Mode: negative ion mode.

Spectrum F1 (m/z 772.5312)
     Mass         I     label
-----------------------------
  86.9446         6
 100.0325         6
 140.0118         7 C2H7NO4P-
 229.1958        13 C17H25-
 283.2427        62 C21H31-
 327.2331       100 C22H31O2-
 444.2859        12
 462.2992        39 C23H45NO6P-
 772.5336        12 C45H75NO7P- precursor
Interpretation: Composition C45H75NO7P-; not identified further. Likely class: Glycerophospholipids.

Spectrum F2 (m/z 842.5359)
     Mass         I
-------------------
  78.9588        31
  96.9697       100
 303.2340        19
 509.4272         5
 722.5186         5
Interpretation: Unassigned.

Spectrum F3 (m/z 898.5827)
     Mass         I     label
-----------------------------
  87.8696         4
 112.9858       100 C2H2NaO4-
 187.9194         5
 281.2489         6 C18H33O2-
 290.2363         5
 336.3029         5
Interpretation: Composition C46H86NNaO12P-; not identified further. This ion alone may not settle the call.

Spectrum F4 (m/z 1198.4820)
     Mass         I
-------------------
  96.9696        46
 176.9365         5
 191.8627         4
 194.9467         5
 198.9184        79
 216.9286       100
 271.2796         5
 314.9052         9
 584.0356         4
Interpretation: No annotation.

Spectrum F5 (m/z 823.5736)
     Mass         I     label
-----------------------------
  78.9587        15    O3P-
  90.9306         4
  96.9696        17  H2O4P-
 241.0125        27 C6H10O8P-
 255.2332        80 C16H31O2-
 259.0188         4
 279.2341        16 C18H31O2-
 279.7933         4
 280.2362         5
 305.2494        23 C20H33O2-
 306.2523        32
 405.2773        74 C21H42O5P-
 410.0507         4
 567.3317         5 C27H52O10P-
 725.5331        19 C38H78O10P-
 750.5439         4
 823.5747       100 C43H84O12P- precursor
Interpretation: C43H84O12P-; most likely C43H85O12P as [M-H]-. No structure assigned. Likely class: Glycerophospholipids.

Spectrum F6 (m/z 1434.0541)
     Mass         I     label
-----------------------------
 255.2337        42 C16H31O2-
 281.2198         6
 281.2490       100 C18H33O2-
 716.5251        54
1196.4808         4
Interpretation: Composition C78H151N2O16P2-; not identified further. Likely class: Glycerophospholipids. This ion alone may not settle the call.

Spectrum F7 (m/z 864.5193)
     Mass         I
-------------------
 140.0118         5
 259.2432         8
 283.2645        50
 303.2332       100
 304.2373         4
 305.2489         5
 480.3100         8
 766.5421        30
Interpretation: Unassigned.

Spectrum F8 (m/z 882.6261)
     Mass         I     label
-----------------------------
  78.9588        18    O3P-
  96.9697        36  H2O4P-
 281.2485       100 C18H33O2-
 305.2484        20 C20H33O2-
 307.2638        10 C20H35O2-
 333.2807        47 C22H37O2-
 439.9015         5
 626.5962         6
 811.2146         5
 820.3095         6
 822.6031        21 C47H85NO8P-
 849.2177         5
Interpretation: Fragments are those of a phosphatidylcholine. Mass fits PC 18:1_22:3, C48H88NO8P, as [M+HCOO]-.

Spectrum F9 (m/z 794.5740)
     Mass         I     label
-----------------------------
 305.2493       100 C20H33O2-
 306.2520         4
 309.2797        39 C20H37O2-
 331.2644         5 C22H35O2-
 794.5749         5 C45H81NO8P- precursor
Interpretation: C45H81NO8P-; most likely C45H82NO8P as [M-H]-. No structure assigned.

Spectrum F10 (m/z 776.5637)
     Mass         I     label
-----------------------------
 189.8567         6
 227.0078         7
 285.2586        37 C21H33-
 328.3033         7
 329.2497       100 C22H33O2-
 359.1145         7
 464.3135        25 C23H47NO6P-
Interpretation: C45H79NO7P-; most likely C45H80NO7P as [M-H]-. No structure assigned. Likely class: Glycerophospholipids.

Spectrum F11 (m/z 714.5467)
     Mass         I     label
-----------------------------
 267.2337        46 C17H31O2-
 281.2489       100 C18H33O2-
 295.2646         4 C19H35O2-
 450.2983         6 C22H45NO6P-
 714.5499        12 C40H77NO7P- precursor
Interpretation: C40H77NO7P-; most likely C40H78NO7P as [M-H]-. No structure assigned. Likely class: Glycerophospholipids.

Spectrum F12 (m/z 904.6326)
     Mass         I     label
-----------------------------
  78.9587        27    O3P-
  96.9697       100  H2O4P-
 216.7719         8
 232.1356         7
 282.1790         7
 387.7312         8
 539.7807         8
 612.0703         8
Interpretation: Composition C48H91NO12P-; not identified further. This ion alone may not settle the call.

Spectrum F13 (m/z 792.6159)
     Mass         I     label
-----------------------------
  58.9796         5
  89.0366         6
 137.9966         6 C2H5NO4P-
 255.2328       100 C16H31O2-
 256.2389         7
 541.4495         8 C32H61O6-
 732.5960        22
Interpretation: C43H87NO9P-; most likely C42H86NO7P as [M+HCOO]-. No structure assigned. Likely class: Glycerophospholipids.

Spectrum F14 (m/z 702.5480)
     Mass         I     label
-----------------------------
 255.2332       100 C16H31O2-
 446.3025         5 C23H45NO5P-
 464.3126         6
 702.5513         9 C39H77NO7P- precursor
Interpretation: Composition C39H77NO7P-; not identified further. Likely class: Glycerophospholipids.

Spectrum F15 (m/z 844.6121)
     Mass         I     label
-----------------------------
  78.9587        23    O3P-
 152.9962        45 C3H6O5P-
 281.2490        33 C18H33O2-
 283.2639         8 C18H35O2-
 339.3272       100 C22H43O2-
 475.3205        27 C25H48O6P-
 493.3319        10 C25H50O7P-
 757.5823        31
Interpretation: Composition C46H87NO10P-; not identified further. Likely class: Glycerophospholipids.

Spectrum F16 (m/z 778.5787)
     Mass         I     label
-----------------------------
 287.2766         6
 303.2330         7 C20H31O2-
 331.2650       100 C22H35O2-
 446.3046         5 C23H45NO5P-
 464.3146        16 C23H47NO6P-
 687.4188         4
 778.5808         7 C45H81NO7P- precursor
Interpretation: Lipid PE O-40:5 (C45H82NO7P, [M-H]-); chains and positions are not fixed.

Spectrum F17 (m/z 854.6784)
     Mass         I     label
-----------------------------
  71.0135        31 C3H3O2-
  89.0243       100 C3H5O3-
 101.0245        40 C4H5O3-
 113.0249        16 C5H5O3-
 119.0351        22 C4H7O4-
 120.0837        15
 165.1758        16
 237.2241        18
 247.0201        17
 646.6140        36 C42H80NO3-
 808.6705        42 C48H90NO8-
Interpretation: Composition C49H92NO10-; not identified further.

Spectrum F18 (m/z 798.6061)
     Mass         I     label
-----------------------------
 281.2489       100 C18H33O2-
 309.2819        12
 337.3123        26 C22H41O2-
 798.6068         9 C45H85NO8P- precursor
Interpretation: Lipid: PE 40:2 (C45H86NO8P, [M-H]-).

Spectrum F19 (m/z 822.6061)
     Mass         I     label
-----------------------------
  87.0147         5
  96.9692         6  H2O4P-
 140.0121         5 C2H7NO4P-
 303.2330       100 C20H31O2-
 320.3200         5
 339.3275        59 C22H43O2-
 400.3095         5
 552.7879         5
 565.6285         6 C39H81O-
 697.3721         5
 822.5991         8 C47H85NO8P- precursor
Interpretation: Fragments are those of a phosphatidylethanolamine. Mass fits PE 20:4_22:0, C47H86NO8P, as [M-H]-.

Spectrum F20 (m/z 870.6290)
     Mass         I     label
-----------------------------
  70.0372        13
  78.9587        30    O3P-
  84.1040        13
  91.1059        14
  96.9696        33  H2O4P-
 149.1264        14
 152.9958        55 C3H6O5P-
 253.2172        25 C16H29O2-
 279.2332        28 C18H31O2-
 305.2485        21 C20H33O2-
 367.3581       100 C24H47O2-
 442.8059        30
 478.8302        58
 503.3499        30 C27H52O6P-
 558.7911        17
 576.8076        27
 629.4760        16 C32H70O9P-
 783.5955        52
Interpretation: Fragments are those of a phosphatidylserine. Mass fits PS 18:2_24:0, C48H90NO10P, as [M-H]-.

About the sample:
Source: Homo sapiens
Acquired on: Thermo Q Exactive Orbitrap
Sample metadata: material: LNCaP AI cells; method: negative polarity, reversed-phase C18; strain: LNCaP AI; extract: butanol-methanol (1:1); chromatography: Reversed phase; Acquity CSH C18 (100 x 2.1mm, 1.7um)
Study: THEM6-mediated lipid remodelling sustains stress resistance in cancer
